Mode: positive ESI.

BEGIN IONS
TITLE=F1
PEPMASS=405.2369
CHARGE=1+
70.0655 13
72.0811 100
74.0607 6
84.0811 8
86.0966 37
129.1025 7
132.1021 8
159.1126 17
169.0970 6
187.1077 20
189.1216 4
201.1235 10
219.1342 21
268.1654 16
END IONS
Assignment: C17H33N4O7+; most likely C17H32N4O7 as [M+H]+. No structure assigned. Eluted at 0.8 min.
Chance of each structure for C17H32N4O7 [M+H]+: 14% CC(C)C(N)C(=O)NC(CO)C(=O)NC(C(=O)NC(C(=O)O)C(C)O)C(C)C (in silico); 86% other
Peak assignments: 268.1654 C13H22N3O3+ loss of C4H11NO4; 219.1342 C9H19N2O4+ loss of C8H14N2O3; 201.1235 C9H17N2O3+; 187.1077 C8H15N2O3+; 169.0970 C8H13N2O2+; 159.1126 C7H15N2O2+; 132.1021 C6H14NO2+; 129.1025 C6H13N2O+; 86.0966 C5H12N+; 84.0811 C5H10N+; 74.0607 C3H8NO+; 72.0811 C4H10N+; 70.0655 C4H8N+

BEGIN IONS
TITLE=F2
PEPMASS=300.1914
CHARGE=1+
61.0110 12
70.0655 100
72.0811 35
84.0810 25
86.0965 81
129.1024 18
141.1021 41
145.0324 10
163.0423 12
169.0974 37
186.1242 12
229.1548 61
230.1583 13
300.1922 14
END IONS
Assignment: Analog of diprotin A (CCC(C)C(N)C(=O)N1CCCC1C(=O)NC(C(=O)O)C(C)CC); mass difference -42.0470, -C3H6. Likely C14H25N3O4, observed as [M+H]+. Treat the relationship as a lead only. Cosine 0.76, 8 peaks. Eluted at 1.2 min.
Peak assignments: 300.1922 C14H26N3O4+ precursor; 229.1548 C11H21N2O3+ loss of C3H5NO; 169.0974 C8H13N2O2+ loss of C6H13NO2; 141.1021 C7H13N2O+ loss of C7H13NO3; 129.1024 C6H13N2O+ loss of C8H13NO3; 86.0965 C5H12N+; 84.0810 C5H10N+; 72.0811 C4H10N+; 70.0655 C4H8N+

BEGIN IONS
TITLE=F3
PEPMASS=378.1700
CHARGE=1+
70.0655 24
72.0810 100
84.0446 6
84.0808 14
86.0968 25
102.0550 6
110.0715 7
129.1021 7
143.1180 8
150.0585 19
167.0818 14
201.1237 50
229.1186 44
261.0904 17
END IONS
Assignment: C15H28N3O6S+; most likely C15H27N3O6S as [M+H]+. No structure assigned. Likely class: Polypeptides. Eluted at 1.3 min.
Chance of each structure for C15H27N3O6S [M+H]+: 50% Val-Glu-Met, CSCCC(NC(=O)C(CCC(=O)O)NC(=O)C(N)C(C)C)C(=O)O; 50% other
Peak assignments: 261.0904 C10H17N2O4S+ loss of C5H11NO2; 229.1186 C10H17N2O4+ loss of C5H11NO2S; 201.1237 C9H17N2O3+ loss of C6H11NO3S; 167.0818 C8H11N2O2+; 150.0585 C5H12NO2S+; 143.1180 C7H15N2O+; 129.1021 C6H13N2O+; 110.0715 C5H8N3+; 102.0550 C4H8NO2+; 86.0968 C5H12N+; 84.0808 C5H10N+; 84.0446 C4H6NO+; 72.0810 C4H10N+; 70.0655 C4H8N+

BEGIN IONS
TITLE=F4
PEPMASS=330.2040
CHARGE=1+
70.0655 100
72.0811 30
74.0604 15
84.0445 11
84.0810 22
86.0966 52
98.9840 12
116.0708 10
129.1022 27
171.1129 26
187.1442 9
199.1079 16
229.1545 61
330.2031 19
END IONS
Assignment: Formula only (level 4): C15H27N3O5, [M+H]+. Eluted at 1.4 min.
Peak assignments: 330.2031 C15H28N3O5+ precursor; 229.1545 C11H21N2O3+ loss of C4H7NO2; 199.1079 C9H15N2O3+ loss of C6H13NO2; 187.1442 C9H19N2O2+ loss of C6H9NO3; 171.1129 C8H15N2O2+ loss of C7H13NO3; 129.1022 C6H13N2O+; 116.0708 C5H10NO2+; 86.0966 C5H12N+; 84.0810 C5H10N+; 84.0445 C4H6NO+; 74.0604 C3H8NO+; 72.0811 C4H10N+; 70.0655 C4H8N+

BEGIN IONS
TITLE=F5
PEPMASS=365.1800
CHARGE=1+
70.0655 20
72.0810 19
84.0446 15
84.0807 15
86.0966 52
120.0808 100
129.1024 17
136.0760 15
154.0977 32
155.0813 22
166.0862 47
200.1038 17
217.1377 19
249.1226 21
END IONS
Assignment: C15H26N4NaO5+; most likely C15H26N4O5 as [M+Na]+. No structure assigned. Another ion of the same compound would help confirm this. Eluted at 1.4 min.
Peak assignments: 166.0862 C9H12NO2+ loss of C6H14N3NaO3; 155.0813 C7H11N2O2+; 154.0977 C7H12N3O+; 136.0760 C8H10NO+; 129.1024 C6H13N2O+; 120.0808 C8H10N+; 86.0966 C5H12N+; 84.0807 C5H10N+; 84.0446 C4H6NO+; 72.0810 C4H10N+; 70.0655 C4H8N+

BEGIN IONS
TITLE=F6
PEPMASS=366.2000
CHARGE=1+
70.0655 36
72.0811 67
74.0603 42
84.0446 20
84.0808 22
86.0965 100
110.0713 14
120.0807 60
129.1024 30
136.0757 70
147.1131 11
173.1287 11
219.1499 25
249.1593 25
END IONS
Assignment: C18H28N3O5+; most likely C18H27N3O5 as [M+H]+. No structure assigned. Eluted at 1.5 min.
Peak assignments: 249.1593 C14H21N2O2+ loss of C4H7NO3; 219.1499 C13H19N2O+ loss of C5H9NO4; 173.1287 C8H17N2O2+ loss of C10H11NO3; 147.1131 C6H15N2O2+; 136.0757 C8H10NO+; 129.1024 C6H13N2O+; 120.0807 C8H10N+; 110.0713 C5H8N3+; 86.0965 C5H12N+; 84.0808 C5H10N+; 84.0446 C4H6NO+; 74.0603 C3H8NO+; 72.0811 C4H10N+; 70.0655 C4H8N+

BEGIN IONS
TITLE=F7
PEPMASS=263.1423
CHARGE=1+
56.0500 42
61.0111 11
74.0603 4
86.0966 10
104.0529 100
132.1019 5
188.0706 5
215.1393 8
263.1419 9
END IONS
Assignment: The ion is C11H23N2O3S+. Likely class: Carboxylic acids and derivatives. Eluted at 1.6 min.
Peak assignments: 263.1419 C11H23N2O3S+ precursor; 215.1393 C10H19N2O3+ loss of CH4S; 132.1019 C6H14NO2+ loss of C5H9NOS; 104.0529 C4H10NS+ loss of C7H13NO3; 86.0966 C5H12N+ loss of C6H11NO3S; 74.0603 C3H8NO+ loss of C8H15NO2S; 61.0111 C2H5S+; 56.0500 C3H6N+

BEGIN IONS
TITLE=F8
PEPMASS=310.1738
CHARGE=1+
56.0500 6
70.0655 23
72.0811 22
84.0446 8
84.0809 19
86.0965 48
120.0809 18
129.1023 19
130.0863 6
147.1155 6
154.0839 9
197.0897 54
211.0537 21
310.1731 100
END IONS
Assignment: C13H25N3NaO4+; most likely C13H25N3O4 as [M+Na]+. No structure assigned. Eluted at 1.8 min.
Peak assignments: 310.1731 C13H25N3NaO4+ precursor; 197.0897 C7H14N2NaO3+ loss of C6H11NO; 154.0839 C6H13NNaO2+ loss of C7H12N2O2; 130.0863 C6H12NO2+ loss of C7H13N2NaO2; 129.1023 C6H13N2O+ loss of C7H12NNaO3; 120.0809 C8H10N+ loss of C5H15N2NaO4; 86.0965 C5H12N+; 84.0809 C5H10N+; 84.0446 C4H6NO+; 72.0811 C4H10N+; 70.0655 C4H8N+; 56.0500 C3H6N+

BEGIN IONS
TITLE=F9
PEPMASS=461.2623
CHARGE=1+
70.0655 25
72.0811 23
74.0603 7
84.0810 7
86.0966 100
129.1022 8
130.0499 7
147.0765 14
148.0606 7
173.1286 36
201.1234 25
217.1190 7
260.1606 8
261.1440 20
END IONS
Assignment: C20H37N4O8+; most likely C20H36N4O8 as [M+H]+. No structure assigned. Eluted at 1.9 min.
Peak assignments: 261.1440 C11H21N2O5+; 260.1606 C11H22N3O4+; 217.1190 C9H17N2O4+; 201.1234 C9H17N2O3+; 173.1286 C8H17N2O2+; 148.0606 C5H10NO4+; 147.0765 C5H11N2O3+; 130.0499 C5H8NO3+; 129.1022 C6H13N2O+; 86.0966 C5H12N+; 84.0810 C5H10N+; 74.0603 C3H8NO+; 72.0811 C4H10N+; 70.0655 C4H8N+

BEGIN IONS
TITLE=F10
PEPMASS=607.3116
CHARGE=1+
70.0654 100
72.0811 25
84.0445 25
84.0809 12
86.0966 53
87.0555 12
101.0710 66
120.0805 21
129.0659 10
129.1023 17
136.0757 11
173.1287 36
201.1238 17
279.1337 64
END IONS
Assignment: C28H43N6O9+; most likely C28H42N6O9 as [M+H]+. No structure assigned. Likely class: Polypeptides. Eluted at 2.0 min.
Peak assignments: 279.1337 C14H19N2O4+; 201.1238 C9H17N2O3+; 173.1287 C8H17N2O2+; 136.0757 C8H10NO+; 129.1023 C6H13N2O+; 129.0659 C5H9N2O2+; 120.0805 C8H10N+; 101.0710 C4H9N2O+; 87.0555 C3H7N2O+; 86.0966 C5H12N+; 84.0809 C5H10N+; 84.0445 C4H6NO+; 72.0811 C4H10N+; 70.0654 C4H8N+

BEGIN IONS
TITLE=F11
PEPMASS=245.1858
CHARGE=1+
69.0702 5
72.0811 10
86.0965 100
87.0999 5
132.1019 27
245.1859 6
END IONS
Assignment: Putatively H-Leu-Ile-OH (C12H24N2O3, [M+H]+): CCC(C)C(NC(=O)C(N)CC(C)C)C(=O)O Stereochemistry is not determined. Eluted at 2.2 min.
Peak assignments: 245.1859 C12H25N2O3+ precursor; 132.1019 C6H14NO2+ loss of C6H11NO; 86.0965 C5H12N+ loss of C7H13NO3; 72.0811 C4H10N+ loss of C8H15NO3; 69.0702 C5H9+ loss of C7H16N2O3

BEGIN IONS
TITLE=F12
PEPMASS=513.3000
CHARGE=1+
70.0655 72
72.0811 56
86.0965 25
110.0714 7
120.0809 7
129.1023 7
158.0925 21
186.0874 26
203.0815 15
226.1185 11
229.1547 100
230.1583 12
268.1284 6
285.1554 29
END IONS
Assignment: C23H41N6O7+; most likely C23H40N6O7 as [M+H]+. No structure assigned. Eluted at 2.2 min.
Chance of each structure for C23H40N6O7 [M+H]+: 10% CCC(C)C(NC(=O)C1CCCN1C(=O)C(NC(=O)C(C)NC(=O)C(N)CC(N)=O)C(C)C)C(=O)O (in silico); 4% CC(C)CC(NC(=O)C1CCCN1C(=O)C(NC(=O)C(C)NC(=O)C(N)CC(N)=O)C(C)C)C(=O)O (in silico); 86% other
Peak assignments: 285.1554 C12H21N4O4+; 268.1284 C12H18N3O4+; 229.1547 C11H21N2O3+; 226.1185 C10H16N3O3+; 203.0815 C11H11N2O2+; 186.0874 C7H12N3O3+; 158.0925 C6H12N3O2+; 129.1023 C6H13N2O+; 120.0809 C8H10N+; 110.0714 C5H8N3+; 86.0965 C5H12N+; 72.0811 C4H10N+; 70.0655 C4H8N+

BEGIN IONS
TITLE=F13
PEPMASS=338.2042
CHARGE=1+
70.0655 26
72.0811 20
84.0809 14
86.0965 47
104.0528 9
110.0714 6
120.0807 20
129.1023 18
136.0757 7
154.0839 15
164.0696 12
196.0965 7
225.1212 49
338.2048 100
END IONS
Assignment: C15H29N3NaO4+; most likely C15H29N3O4 as [M+Na]+. No structure assigned. Eluted at 2.2 min.
Peak assignments: 338.2048 C15H29N3NaO4+ precursor; 225.1212 C9H18N2NaO3+ loss of C6H11NO; 196.0965 C10H14NO3+ loss of C5H15N2NaO; 154.0839 C6H13NNaO2+ loss of C9H16N2O2; 136.0757 C8H10NO+; 129.1023 C6H13N2O+; 120.0807 C8H10N+; 110.0714 C5H8N3+; 86.0965 C5H12N+; 84.0809 C5H10N+; 72.0811 C4H10N+; 70.0655 C4H8N+

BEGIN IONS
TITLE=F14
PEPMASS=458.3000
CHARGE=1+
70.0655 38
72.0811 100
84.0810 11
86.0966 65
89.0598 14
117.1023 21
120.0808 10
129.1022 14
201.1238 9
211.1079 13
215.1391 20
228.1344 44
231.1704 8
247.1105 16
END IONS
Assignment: C21H40N5O6+; most likely C21H39N5O6 as [M+H]+. No structure assigned. Eluted at 2.2 min.
Chance of each structure for C21H39N5O6 [M+H]+: 7% CC(C)CC(NC(=O)C(NC(=O)C(CCC(N)=O)NC(=O)C(N)C(C)C)C(C)C)C(=O)O (in silico); 3% CCC(C)C(NC(=O)C(NC(=O)C(CCC(N)=O)NC(=O)C(N)C(C)C)C(C)C)C(=O)O (in silico); 90% other
Peak assignments: 231.1704 C11H23N2O3+; 228.1344 C10H18N3O3+; 215.1391 C10H19N2O3+; 211.1079 C10H15N2O3+; 201.1238 C9H17N2O3+; 129.1022 C6H13N2O+; 120.0808 C8H10N+; 117.1023 C5H13N2O+; 86.0966 C5H12N+; 84.0810 C5H10N+; 72.0811 C4H10N+; 70.0655 C4H8N+

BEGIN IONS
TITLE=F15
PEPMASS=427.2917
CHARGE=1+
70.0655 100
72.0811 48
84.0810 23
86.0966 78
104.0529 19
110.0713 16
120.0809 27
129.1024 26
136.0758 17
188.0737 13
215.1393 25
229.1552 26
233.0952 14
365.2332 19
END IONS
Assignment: C21H39N4O5+; most likely C21H38N4O5 as [M+H]+. No structure assigned. Likely class: Polypeptides. Eluted at 2.3 min.
Peak assignments: 233.0952 C17H13O+ loss of C4H26N4O4; 229.1552 C11H21N2O3+ loss of C10H18N2O2; 215.1393 C10H19N2O3+; 136.0758 C8H10NO+; 129.1024 C6H13N2O+; 120.0809 C8H10N+; 110.0713 C5H8N3+; 86.0966 C5H12N+; 84.0810 C5H10N+; 72.0811 C4H10N+; 70.0655 C4H8N+

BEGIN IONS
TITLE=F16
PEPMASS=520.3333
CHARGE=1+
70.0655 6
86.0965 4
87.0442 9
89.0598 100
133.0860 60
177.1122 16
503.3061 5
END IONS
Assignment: The ion is C22H50NO12+. Likely class: Organooxygen compounds. Eluted at 2.4 min.
Peak assignments: 503.3061 C22H47O12+ loss of NH3; 177.1122 C8H17O4+; 133.0860 C6H13O3+; 89.0598 C4H9O2+; 87.0442 C4H7O2+

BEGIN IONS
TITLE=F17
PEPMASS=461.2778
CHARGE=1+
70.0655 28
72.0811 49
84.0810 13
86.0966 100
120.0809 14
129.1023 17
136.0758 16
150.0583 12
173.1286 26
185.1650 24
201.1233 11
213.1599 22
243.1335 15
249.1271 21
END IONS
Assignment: C21H41N4O5S+; most likely C21H40N4O5S as [M+H]+. No structure assigned. Eluted at 2.4 min.
Peak assignments: 243.1335 C11H19N2O4+; 213.1599 C11H21N2O2+; 201.1233 C9H17N2O3+; 185.1650 C10H21N2O+; 173.1286 C8H17N2O2+; 150.0583 C5H12NO2S+; 136.0758 C8H10NO+; 129.1023 C6H13N2O+; 120.0809 C8H10N+; 86.0966 C5H12N+; 84.0810 C5H10N+; 72.0811 C4H10N+; 70.0655 C4H8N+

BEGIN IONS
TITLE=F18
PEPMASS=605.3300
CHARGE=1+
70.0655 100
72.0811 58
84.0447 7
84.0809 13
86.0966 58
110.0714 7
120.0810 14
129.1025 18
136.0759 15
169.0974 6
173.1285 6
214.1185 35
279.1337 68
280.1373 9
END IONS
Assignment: The ion is C29H45N6O8+. Eluted at 2.4 min.
Peak assignments: 279.1337 C14H19N2O4+; 214.1185 C9H16N3O3+; 173.1285 C8H17N2O2+; 169.0974 C8H13N2O2+; 136.0759 C8H10NO+; 129.1025 C6H13N2O+; 120.0810 C8H10N+; 110.0714 C5H8N3+; 86.0966 C5H12N+; 84.0809 C5H10N+; 84.0447 C4H6NO+; 72.0811 C4H10N+; 70.0655 C4H8N+

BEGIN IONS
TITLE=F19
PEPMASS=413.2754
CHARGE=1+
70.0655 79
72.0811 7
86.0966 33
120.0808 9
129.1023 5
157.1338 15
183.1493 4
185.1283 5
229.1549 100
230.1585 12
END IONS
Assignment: C20H37N4O5+; most likely C20H36N4O5 as [M+H]+. No structure assigned. Likely class: Polypeptides. Eluted at 2.5 min.
Peak assignments: 229.1549 C11H21N2O3+ loss of C9H16N2O2; 185.1283 C9H17N2O2+; 183.1493 C10H19N2O+; 157.1338 C8H17N2O+; 129.1023 C6H13N2O+; 120.0808 C8H10N+; 86.0966 C5H12N+; 72.0811 C4H10N+; 70.0655 C4H8N+

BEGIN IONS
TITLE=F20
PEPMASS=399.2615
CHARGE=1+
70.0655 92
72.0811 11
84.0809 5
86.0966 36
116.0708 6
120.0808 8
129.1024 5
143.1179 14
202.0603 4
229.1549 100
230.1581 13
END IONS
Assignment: C19H35N4O5+; most likely C19H34N4O5 as [M+H]+. No structure assigned. Likely class: Polypeptides. Eluted at 2.5 min.
Chance of each structure for C19H34N4O5 [M+H]+: 7% CCC(C)C(NC(=O)CN)C(=O)NC(C(=O)N1CCCC1C(=O)O)C(C)CC (in silico); 6% CCC(C)C(NC(=O)CN)C(=O)NC(CC(C)C)C(=O)N1CCCC1C(=O)O (in silico); 87% other
Peak assignments: 229.1549 C11H21N2O3+ loss of C8H14N2O2; 202.0603 C10H8N3O2+ loss of C9H27NO3; 143.1179 C7H15N2O+; 129.1024 C6H13N2O+; 120.0808 C8H10N+; 116.0708 C5H10NO2+; 86.0966 C5H12N+; 84.0809 C5H10N+; 72.0811 C4H10N+; 70.0655 C4H8N+

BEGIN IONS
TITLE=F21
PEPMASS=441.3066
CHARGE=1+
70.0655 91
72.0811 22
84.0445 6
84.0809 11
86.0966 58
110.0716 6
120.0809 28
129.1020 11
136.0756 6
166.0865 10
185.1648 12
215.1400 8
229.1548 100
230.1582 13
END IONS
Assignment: C22H41N4O5+; most likely C22H40N4O5 as [M+H]+. No structure assigned. Eluted at 2.6 min.
Peak assignments: 229.1548 C11H21N2O3+; 215.1400 C10H19N2O3+; 185.1648 C10H21N2O+; 166.0865 C9H12NO2+; 136.0756 C8H10NO+; 129.1020 C6H13N2O+; 120.0809 C8H10N+; 110.0716 C5H8N3+; 86.0966 C5H12N+; 84.0809 C5H10N+; 84.0445 C4H6NO+; 72.0811 C4H10N+; 70.0655 C4H8N+

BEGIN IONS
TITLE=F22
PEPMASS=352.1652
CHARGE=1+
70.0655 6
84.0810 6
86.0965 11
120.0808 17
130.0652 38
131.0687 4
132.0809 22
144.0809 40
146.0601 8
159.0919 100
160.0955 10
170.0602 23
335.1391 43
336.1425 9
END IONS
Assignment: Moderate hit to Trp-Phe, NC(Cc1c[nH]c2ccccc12)C(=O)NC(Cc1ccccc1)C(=O)O; C20H21N3O3 as [M+H]+. The formula is firmer than the structure. Class: Carboxylic acids and derivatives. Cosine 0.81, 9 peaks. Eluted at 2.7 min.
Peak assignments: 335.1391 C20H19N2O3+ loss of NH3; 170.0602 C11H8NO+ loss of C9H14N2O2; 159.0919 C10H11N2+ loss of C10H11NO3; 146.0601 C9H8NO+; 144.0809 C10H10N+; 132.0809 C9H10N+; 130.0652 C9H8N+; 120.0808 C8H10N+

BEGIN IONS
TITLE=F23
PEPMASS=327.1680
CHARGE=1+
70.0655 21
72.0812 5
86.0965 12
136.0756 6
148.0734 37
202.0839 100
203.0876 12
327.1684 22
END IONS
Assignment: The ion is C17H24N2NaO3+. Another ion of the same compound would help confirm this. Eluted at 2.8 min.
Peak assignments: 327.1684 C17H24N2NaO3+ precursor; 202.0839 C10H13NNaO2+ loss of C7H11NO; 148.0734 C7H11NNaO+ loss of C10H13NO2; 136.0756 C8H10NO+ loss of C9H14NNaO2; 86.0965 C5H12N+; 72.0812 C4H10N+; 70.0655 C4H8N+

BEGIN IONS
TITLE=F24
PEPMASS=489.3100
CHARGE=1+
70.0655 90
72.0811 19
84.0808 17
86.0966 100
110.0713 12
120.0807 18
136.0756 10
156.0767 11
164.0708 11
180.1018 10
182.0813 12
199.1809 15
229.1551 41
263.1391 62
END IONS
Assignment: C26H41N4O5+; most likely C26H40N4O5 as [M+H]+. No structure assigned. Likely class: Polypeptides. Eluted at 2.9 min.
Peak assignments: 263.1391 C14H19N2O3+; 229.1551 C11H21N2O3+; 199.1809 C11H23N2O+; 182.0813 C9H12NO3+; 180.1018 C10H14NO2+; 164.0708 C9H10NO2+; 156.0767 C6H10N3O2+; 136.0756 C8H10NO+; 120.0807 C8H10N+; 110.0713 C5H8N3+; 86.0966 C5H12N+; 84.0808 C5H10N+; 72.0811 C4H10N+; 70.0655 C4H8N+

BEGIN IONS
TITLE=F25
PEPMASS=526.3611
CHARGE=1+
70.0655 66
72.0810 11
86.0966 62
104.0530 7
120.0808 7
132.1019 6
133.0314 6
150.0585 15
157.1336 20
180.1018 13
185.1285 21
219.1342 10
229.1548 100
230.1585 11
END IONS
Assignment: C26H48N5O6+; most likely C26H47N5O6 as [M+H]+. No structure assigned. Likely class: Polypeptides. Eluted at 3.0 min.
Peak assignments: 229.1548 C11H21N2O3+; 219.1342 C9H19N2O4+; 185.1285 C9H17N2O2+; 180.1018 C10H14NO2+; 157.1336 C8H17N2O+; 132.1019 C6H14NO2+; 120.0808 C8H10N+; 86.0966 C5H12N+; 72.0810 C4H10N+; 70.0655 C4H8N+

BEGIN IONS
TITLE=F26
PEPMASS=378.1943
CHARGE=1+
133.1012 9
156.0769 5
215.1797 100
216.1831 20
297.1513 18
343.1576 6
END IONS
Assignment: Unknown. Eluted at 3.1 min.

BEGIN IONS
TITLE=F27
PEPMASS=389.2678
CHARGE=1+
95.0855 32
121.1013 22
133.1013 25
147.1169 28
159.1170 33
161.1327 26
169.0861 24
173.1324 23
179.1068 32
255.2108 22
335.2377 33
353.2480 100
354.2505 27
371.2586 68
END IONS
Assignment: Level 3: related to the [M+H-H2O]+ ion of a known compound, CC(C(O)CC(=O)O)C1CCC2C3C(O)CC4CC(O)CCC4(C)C3CCC12C, with -H2 (-2.0157 Da). Ion formula C24H37O4+. The formula is firmer than the structure. Eluted at 3.3 min.
Peak assignments: 371.2586 C24H35O3+ loss of H2O; 353.2480 C24H33O2+ loss of 2 H2O; 335.2377 C24H31O+ loss of 3 H2O; 255.2108 C19H27+ loss of C5H10O4; 179.1068 C11H15O2+; 173.1324 C13H17+; 169.0861 C9H13O3+; 161.1327 C12H17+; 159.1170 C12H15+; 147.1169 C11H15+; 133.1013 C10H13+; 121.1013 C9H13+; 95.0855 C7H11+

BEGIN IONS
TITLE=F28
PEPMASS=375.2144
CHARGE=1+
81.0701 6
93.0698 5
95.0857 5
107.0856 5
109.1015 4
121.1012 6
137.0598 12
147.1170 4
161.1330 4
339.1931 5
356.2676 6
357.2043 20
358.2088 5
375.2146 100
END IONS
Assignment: C20H32NaO5+; most likely C20H32O5 as [M+Na]+. No structure assigned. Eluted at 3.6 min.
Chance of each structure for C20H32O5 [M+Na]+: 20% PGI2, CCCCCC(O)C=CC1C(O)CC2OC(=CCCCC(=O)O)CC21; 7% CC(C)C1C=C2C(O)CC3C(C)(C(=O)O)CCCC3(C)C2(O)C(O)C1; 4% Aquilarabietic acid D, CC(C)C1(O)CCC2C(=CC(O)C3C(C)(C(=O)O)CCCC23C)C1O; 69% other
Peak assignments: 375.2146 C20H32NaO5+ precursor; 357.2043 C20H30NaO4+ loss of H2O; 161.1330 C12H17+; 147.1170 C11H15+; 137.0598 C8H9O2+; 121.1012 C9H13+; 109.1015 C8H13+; 107.0856 C8H11+; 95.0857 C7H11+; 93.0698 C7H9+; 81.0701 C6H9+

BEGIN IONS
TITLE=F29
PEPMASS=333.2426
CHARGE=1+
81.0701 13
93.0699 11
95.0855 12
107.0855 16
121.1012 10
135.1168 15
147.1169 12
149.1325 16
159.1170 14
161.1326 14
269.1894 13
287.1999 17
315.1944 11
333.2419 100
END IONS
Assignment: Level 3: related to the [M+H-H2O]+ ion of cholic acid, CC(CCC(=O)O)C1CCC2C3C(O)CC4CC(O)CCC4(C)C3CC(O)C12C, with -C3H6O (-58.0419 Da). That gives C21H33O3+. The formula is firmer than the structure. Eluted at 3.7 min.
Peak assignments: 333.2419 C21H33O3+ precursor; 161.1326 C12H17+ loss of C9H16O3; 159.1170 C12H15+ loss of C9H18O3; 149.1325 C11H17+ loss of C10H16O3; 147.1169 C11H15+ loss of C10H18O3; 135.1168 C10H15+ loss of C11H18O3; 121.1012 C9H13+; 107.0855 C8H11+; 95.0855 C7H11+; 93.0699 C7H9+; 81.0701 C6H9+

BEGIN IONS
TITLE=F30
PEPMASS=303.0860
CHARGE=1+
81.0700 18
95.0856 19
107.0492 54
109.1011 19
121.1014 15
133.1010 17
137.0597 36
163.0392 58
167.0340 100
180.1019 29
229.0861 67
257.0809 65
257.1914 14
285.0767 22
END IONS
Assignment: The ion is C16H15O6+. Likely class: Flavonoids. Eluted at 3.7 min.
Peak assignments: 285.0767 C16H13O5+ loss of H2O; 257.0809 C15H13O4+ loss of CH2O2; 229.0861 C14H13O3+ loss of C2H2O3; 167.0340 C8H7O4+ loss of C8H8O2; 163.0392 C9H7O3+ loss of C7H8O3; 137.0597 C8H9O2+ loss of C8H6O4; 107.0492 C7H7O+ loss of C9H8O5; 81.0700 C6H9+

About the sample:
Source: Rattus norvegicus
Instrument: Q Exactive
Preparation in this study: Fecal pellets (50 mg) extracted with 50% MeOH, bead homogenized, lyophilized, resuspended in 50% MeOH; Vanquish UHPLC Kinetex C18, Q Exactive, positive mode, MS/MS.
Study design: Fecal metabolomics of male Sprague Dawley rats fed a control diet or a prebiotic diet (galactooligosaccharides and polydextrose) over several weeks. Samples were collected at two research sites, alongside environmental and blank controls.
This injection: material: feces
Study: ONR RatStudy
